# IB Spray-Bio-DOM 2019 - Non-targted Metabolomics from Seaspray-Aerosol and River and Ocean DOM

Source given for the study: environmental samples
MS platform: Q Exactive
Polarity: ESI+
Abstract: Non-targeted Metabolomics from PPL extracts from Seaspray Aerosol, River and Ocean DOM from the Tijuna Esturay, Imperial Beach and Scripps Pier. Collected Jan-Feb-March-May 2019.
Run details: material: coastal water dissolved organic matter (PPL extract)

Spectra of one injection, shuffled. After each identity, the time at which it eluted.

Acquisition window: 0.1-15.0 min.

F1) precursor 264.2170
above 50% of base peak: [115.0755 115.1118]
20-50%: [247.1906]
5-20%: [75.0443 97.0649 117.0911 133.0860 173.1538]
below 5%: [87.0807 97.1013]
Fragment formulas: 247.1906 C13H27O4+, 115.1118 C7H15O+, 115.0755 C6H11O2+, 97.0649 C6H9O+. Ion C13H30NO4+, likely [M+NH4]+ of C13H26O4; structure open. (p = 0.98). Elutes at 8.5 min.

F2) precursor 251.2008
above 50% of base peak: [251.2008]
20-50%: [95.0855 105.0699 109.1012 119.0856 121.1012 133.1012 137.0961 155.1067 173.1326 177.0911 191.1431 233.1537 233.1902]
Main product ions: 233.1902 C16H25O+, 191.1431 C13H19O+, 173.1326 C13H17+, 155.1067 C9H15O2+, 137.0961 C9H13O+, 95.0855 C7H11+. The ion is C16H27O2+. (p = 1.00). Elutes at 8.7 min.

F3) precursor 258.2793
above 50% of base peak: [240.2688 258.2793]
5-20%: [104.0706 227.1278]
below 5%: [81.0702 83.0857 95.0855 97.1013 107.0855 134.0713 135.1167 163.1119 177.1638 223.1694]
Fragment formulas: 240.2688 C16H34N+, 97.1013 C7H13+, 83.0857 C6H11+. Ion C16H36NO+, likely [M+H]+ of C16H35NO; structure open. (p = 0.98). Elutes at 8.6 min.
Chance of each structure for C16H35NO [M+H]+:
1-aminohexadecan-2-ol, CCCCCCCCCCCCCCC(O)CN: 0.45
not listed: 0.55

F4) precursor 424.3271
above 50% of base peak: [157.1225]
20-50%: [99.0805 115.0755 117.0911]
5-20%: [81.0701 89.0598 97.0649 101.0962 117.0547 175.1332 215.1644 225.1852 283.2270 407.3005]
Main product ions: 157.1225 C9H17O2+, 117.0911 C6H13O2+, 115.0755 C6H11O2+, 101.0962 C6H13O+, 99.0805 C6H11O+, 81.0701 C6H9+. Ion C21H46NO7+, likely [M+NH4]+ of C21H42O7; structure open. Likely class: Organooxygen compounds. (p = 0.92). Elutes at 9.1 min.
Chance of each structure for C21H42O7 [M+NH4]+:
C=CCOCC(C)OCC(C)OCC(C)OCC(C)OCC(C)OCC(C)O: 0.33
C=CCOCCCOCCCOCCCOCCCOCCCOCCCO (in silico): 0.04
not listed: 0.63

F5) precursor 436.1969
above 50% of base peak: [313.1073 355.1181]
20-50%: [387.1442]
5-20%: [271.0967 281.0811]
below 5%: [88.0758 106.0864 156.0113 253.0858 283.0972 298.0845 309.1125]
Main product ions: 387.1442 C21H23O7+, 355.1181 C20H19O6+, 271.0967 C16H15O4+. Ion C22H30NO8+, likely [M+NH4]+ of C22H26O8; structure open. (p = 1.00). Elutes at 8.8 min.

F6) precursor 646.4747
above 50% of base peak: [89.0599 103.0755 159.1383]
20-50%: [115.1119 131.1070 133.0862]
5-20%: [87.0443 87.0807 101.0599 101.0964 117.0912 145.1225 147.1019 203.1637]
Peaks explained: 159.1383 C9H19O2+, 89.0599 C4H9O2+. Ion C31H68NO12+, likely [M+NH4]+ of C31H64O12; structure open. (p = 0.97). Elutes at 9.3 min.

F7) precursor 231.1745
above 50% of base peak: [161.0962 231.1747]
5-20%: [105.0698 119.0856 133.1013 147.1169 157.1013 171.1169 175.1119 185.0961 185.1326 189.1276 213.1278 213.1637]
Fragments: 175.1119 C12H15O+, 171.1169 C13H15+, 161.0962 C11H13O+. The ion is C16H23O+. (p = 0.99). Elutes at 9.1 min.

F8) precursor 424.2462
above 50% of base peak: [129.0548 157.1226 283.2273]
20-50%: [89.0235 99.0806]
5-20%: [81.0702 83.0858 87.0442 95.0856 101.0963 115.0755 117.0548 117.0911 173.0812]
Fragments are those of a lysophosphatidylethanolamine. Mass fits LPE 14:1, C19H38NO7P, as [M+H]+. Elutes at 9.2 min.

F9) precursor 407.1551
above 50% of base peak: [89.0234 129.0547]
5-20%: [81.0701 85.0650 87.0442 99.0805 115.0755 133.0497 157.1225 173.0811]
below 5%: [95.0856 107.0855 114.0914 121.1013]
Peaks explained: 129.0547 C6H9O3+, 89.0234 C3H5O3+. Best ion formula, uncertain: C17H27O11+. (p = 0.56). Elutes at 9.2 min.
Chance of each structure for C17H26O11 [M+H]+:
C=CCOC(=O)OCCOCCOC(=O)OCCOCCOC(=O)OCC=C (in silico): 0.12
not listed: 0.88

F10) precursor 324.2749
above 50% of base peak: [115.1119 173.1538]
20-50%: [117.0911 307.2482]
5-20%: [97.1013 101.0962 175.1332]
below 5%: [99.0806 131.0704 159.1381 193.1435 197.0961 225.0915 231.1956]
Assigned ions: 307.2482 C16H35O5+, 175.1332 C9H19O3+, 173.1538 C10H21O2+, 117.0911 C6H13O2+, 115.1119 C7H15O+, 101.0962 C6H13O+. Ion C16H38NO5+, likely [M+NH4]+ of C16H34O5; structure open. Likely class: Organooxygen compounds. (p = 0.98). Elutes at 9.0 min.
Chance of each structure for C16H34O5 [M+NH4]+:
CCCCOCC(C)OCC(C)OCC(C)OCC(C)O: 0.45
3-[3-[3-(3-butoxypropoxy)propoxy]propoxy]propan-1-ol, CCCCOCCCOCCCOCCCOCCCO: 0.16
2-[2-[2-(2-butoxypropoxy)propoxy]propoxy]propan-1-ol, CCCCOC(C)COC(C)COC(C)COC(C)CO: 0.04
not listed: 0.35

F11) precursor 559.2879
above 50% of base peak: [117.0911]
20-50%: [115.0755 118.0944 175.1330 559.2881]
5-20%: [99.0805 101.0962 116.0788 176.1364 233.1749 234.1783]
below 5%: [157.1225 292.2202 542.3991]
Ion C29H44NaO9+, likely [M+Na]+ of C29H44O9; structure open. Likely class: Benzene and substituted derivatives. Another ion of the same compound would help confirm this. (p = 0.90). Elutes at 8.5 min.

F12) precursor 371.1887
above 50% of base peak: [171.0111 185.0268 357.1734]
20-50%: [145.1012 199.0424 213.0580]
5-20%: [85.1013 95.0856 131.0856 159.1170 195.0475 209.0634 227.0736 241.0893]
Main product ions: 357.1734 C18H29O5S+, 185.0268 C8H9O3S+, 171.0111 C7H7O3S+. Ion C19H31O5S+, likely [M+H]+ of C19H30O5S; structure open. Likely class: Benzene and substituted derivatives. (p = 1.00). Elutes at 9.1 min.

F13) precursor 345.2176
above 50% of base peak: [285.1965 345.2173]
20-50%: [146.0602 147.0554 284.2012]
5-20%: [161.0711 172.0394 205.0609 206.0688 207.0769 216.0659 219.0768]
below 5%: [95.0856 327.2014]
Fragments: 285.1965 C18H25N2O+, 284.2012 C19H26NO+, 147.0554 C8H7N2O+. Ion C20H29N2O3+, likely [M+H]+ of C20H28N2O3; structure open. (p = 0.84). Elutes at 9.1 min.

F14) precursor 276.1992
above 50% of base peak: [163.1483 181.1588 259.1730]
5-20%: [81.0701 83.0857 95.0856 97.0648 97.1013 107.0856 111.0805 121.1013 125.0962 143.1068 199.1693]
Fragments: 259.1730 C14H27O2S+, 181.1588 C12H21O+, 163.1483 C12H19+, 83.0857 C6H11+. Level 4: C14H29NO2S | [M+H]+. Elutes at 9.1 min.

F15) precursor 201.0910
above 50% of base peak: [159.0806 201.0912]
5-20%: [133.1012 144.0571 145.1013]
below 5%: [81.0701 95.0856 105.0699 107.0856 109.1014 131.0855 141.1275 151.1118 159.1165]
Main product ions: 159.0806 C11H11O+, 145.1013 C11H13+. The ion is C13H13O2+. Likely class: Naphthalenes. (p = 1.00). Elutes at 9.1 min.

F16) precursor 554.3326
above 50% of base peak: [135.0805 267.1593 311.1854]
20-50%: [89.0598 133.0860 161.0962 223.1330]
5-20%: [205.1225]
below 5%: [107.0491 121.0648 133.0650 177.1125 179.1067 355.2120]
Assigned ions: 311.1854 C17H27O5+, 267.1593 C15H23O4+, 135.0805 C9H11O+, 89.0598 C4H9O2+. Ion C29H48NO9+, likely [M+NH4]+ of C29H44O9; structure open. Likely class: Benzene and substituted derivatives. (p = 0.98). Elutes at 8.5 min.
Chance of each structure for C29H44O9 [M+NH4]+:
CC(C)(c1ccc(OCCOCCOCCO)cc1)c1ccc(OCCOCCOCCOCCO)cc1 (in silico): 0.16
CC(C)(c1ccc(OCCOCCOCCO)cc1)c1ccc(OCCOCCOCCO)c(CCO)c1: 0.06
not listed: 0.78

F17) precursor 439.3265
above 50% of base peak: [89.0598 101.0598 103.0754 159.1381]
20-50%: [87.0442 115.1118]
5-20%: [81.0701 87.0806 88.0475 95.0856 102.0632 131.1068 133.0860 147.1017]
Main product ions: 159.1381 C9H19O2+, 103.0754 C5H11O2+, 101.0598 C5H9O2+, 89.0598 C4H9O2+. Ion C22H47O8+, likely [M+H]+ of C22H46O8; structure open. Likely class: Organooxygen compounds. (p = 0.98). Elutes at 8.8 min.
Chance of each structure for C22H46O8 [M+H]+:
CCCCOCCOCCOCCOCCOCCOCCOCCOCCCC: 0.10
not listed: 0.90

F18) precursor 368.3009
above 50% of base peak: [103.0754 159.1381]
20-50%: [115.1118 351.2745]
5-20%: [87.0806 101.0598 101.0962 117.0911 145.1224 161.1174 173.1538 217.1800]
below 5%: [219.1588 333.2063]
Peaks explained: 351.2745 C18H39O6+, 159.1381 C9H19O2+, 115.1118 C7H15O+, 103.0754 C5H11O2+. Ion C18H42NO6+, likely [M+NH4]+ of C18H38O6; structure open. Likely class: Organooxygen compounds. (p = 0.92). Elutes at 8.8 min.

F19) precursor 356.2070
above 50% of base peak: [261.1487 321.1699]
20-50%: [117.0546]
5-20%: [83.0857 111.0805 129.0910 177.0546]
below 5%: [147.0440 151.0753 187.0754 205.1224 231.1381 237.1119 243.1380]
Main product ions: 321.1699 C18H25O5+, 261.1487 C16H21O3+. Ion C18H30NO6+, likely [M+NH4]+ of C18H26O6; structure open. (p = 0.99). Elutes at 8.8 min.

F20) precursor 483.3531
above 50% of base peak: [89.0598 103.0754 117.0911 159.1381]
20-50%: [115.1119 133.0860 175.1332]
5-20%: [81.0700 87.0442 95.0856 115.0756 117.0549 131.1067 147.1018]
Fragments: 175.1332 C9H19O3+, 159.1381 C9H19O2+, 117.0911 C6H13O2+, 115.1119 C7H15O+, 103.0754 C5H11O2+, 89.0598 C4H9O2+. Ion C24H51O9+, likely [M+H]+ of C24H50O9; structure open. Likely class: Organooxygen compounds. (p = 0.97). Elutes at 8.8 min.

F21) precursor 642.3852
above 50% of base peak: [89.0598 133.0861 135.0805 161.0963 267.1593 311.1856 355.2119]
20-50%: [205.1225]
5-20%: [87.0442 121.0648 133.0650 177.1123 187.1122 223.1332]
Assigned ions: 311.1856 C17H27O5+, 161.0963 C11H13O+, 89.0598 C4H9O2+. Ion C33H56NO11+, likely [M+NH4]+ of C33H52O11; structure open. (p = 0.94). Elutes at 8.6 min.
Chance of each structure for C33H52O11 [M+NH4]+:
CC(C)(c1ccc(OCCOCCOCCOCCO)cc1)c1ccc(OCCOCCOCCOCCOCCO)cc1 (in silico): 0.19
not listed: 0.81

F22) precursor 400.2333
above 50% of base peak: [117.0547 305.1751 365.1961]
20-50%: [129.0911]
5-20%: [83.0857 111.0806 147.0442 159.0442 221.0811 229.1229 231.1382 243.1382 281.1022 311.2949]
Main product ions: 365.1961 C20H29O6+, 305.1751 C18H25O4+. Ion C20H34NO7+, likely [M+NH4]+ of C20H30O7; structure open. (p = 0.93). Elutes at 8.8 min.

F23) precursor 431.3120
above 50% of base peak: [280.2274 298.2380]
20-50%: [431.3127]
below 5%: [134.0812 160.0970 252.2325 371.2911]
Ion C22H43N2O6+, likely [M+H]+ of C22H42N2O6; structure open. (p = 0.98). Elutes at 8.7 min.
Chance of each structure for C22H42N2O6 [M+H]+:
O=C(O)CCCCCCCCCCCCCC(=O)NCCN(CCO)CCC(=O)O (in silico): 0.09
CCCCCCCCCCC(CCC(=O)O)C(=O)NCCN(CCO)CCC(=O)O: 0.07
not listed: 0.84

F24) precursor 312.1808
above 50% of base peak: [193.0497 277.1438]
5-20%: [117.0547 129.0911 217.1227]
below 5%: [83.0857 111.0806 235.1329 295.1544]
Main product ions: 277.1438 C16H21O4+, 217.1227 C14H17O2+, 129.0911 C7H13O2+, 117.0547 C5H9O3+, 83.0857 C6H11+. Ion C16H26NO5+, likely [M+NH4]+ of C16H22O5; structure open. (p = 0.99). Elutes at 8.7 min.

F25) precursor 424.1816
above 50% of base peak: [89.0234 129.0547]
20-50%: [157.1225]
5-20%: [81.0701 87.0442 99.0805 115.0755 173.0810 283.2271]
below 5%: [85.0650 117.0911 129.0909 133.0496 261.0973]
Peaks explained: 173.0810 C8H13O4+, 157.1225 C9H17O2+, 129.0547 C6H9O3+, 99.0805 C6H11O+, 89.0234 C3H5O3+, 87.0442 C4H7O2+. Ion C17H30NO11+, likely [M+NH4]+ of C17H26O11; structure open. Likely class: Carboxylic acids and derivatives. (p = 0.79). Elutes at 9.2 min.
Chance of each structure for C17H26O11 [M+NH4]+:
C=CCOC(=O)OCCOCCOC(=O)OCCOCCOC(=O)OCC=C (in silico): 0.14
not listed: 0.86

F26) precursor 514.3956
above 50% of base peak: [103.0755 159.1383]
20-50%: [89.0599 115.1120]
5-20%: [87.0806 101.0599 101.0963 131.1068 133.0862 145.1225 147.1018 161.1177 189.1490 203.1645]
Assigned ions: 159.1383 C9H19O2+, 103.0755 C5H11O2+, 89.0599 C4H9O2+. Ion C25H56NO9+, likely [M+NH4]+ of C25H52O9; structure open. Likely class: Organooxygen compounds. (p = 0.95). Elutes at 9.4 min.

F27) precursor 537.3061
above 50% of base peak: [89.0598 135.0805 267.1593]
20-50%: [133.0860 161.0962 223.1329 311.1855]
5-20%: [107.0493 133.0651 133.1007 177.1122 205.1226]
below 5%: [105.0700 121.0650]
Fragment formulas: 267.1593 C15H23O4+, 135.0805 C9H11O+. Ion C29H45O9+, likely [M+H]+ of C29H44O9; structure open. Likely class: Benzene and substituted derivatives. (p = 0.97). Elutes at 8.5 min.
Chance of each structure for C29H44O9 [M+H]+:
CC(C)(c1ccc(OCCOCCOCCO)cc1)c1ccc(OCCOCCOCCOCCO)cc1 (in silico): 0.19
CC(C)(c1ccc(OCCOCCOCCO)cc1)c1ccc(OCCOCCOCCO)c(CCO)c1: 0.07
not listed: 0.74

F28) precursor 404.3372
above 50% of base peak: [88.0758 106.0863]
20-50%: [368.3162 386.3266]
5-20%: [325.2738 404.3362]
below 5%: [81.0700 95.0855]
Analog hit: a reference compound | CC(CCC(=O)N(CCO)CCO)C1CCC2C3CCC4CC(O)CCC4(C)C3CC(O)C12C | [M+H]+ | delta -76.0313 | -C6H4. 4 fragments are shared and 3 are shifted. Likely C22H45NO5, observed as [M+H]+. The scaffold is a hypothesis. Elutes at 9.1 min.

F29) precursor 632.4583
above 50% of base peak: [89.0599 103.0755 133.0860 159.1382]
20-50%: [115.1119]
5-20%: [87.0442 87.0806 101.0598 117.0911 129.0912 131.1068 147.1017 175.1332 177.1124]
Assigned ions: 159.1382 C9H19O2+, 103.0755 C5H11O2+, 89.0599 C4H9O2+. Ion C30H66NO12+, likely [M+NH4]+ of C30H62O12; structure open. Likely class: Organooxygen compounds. (p = 0.99). Elutes at 8.7 min.
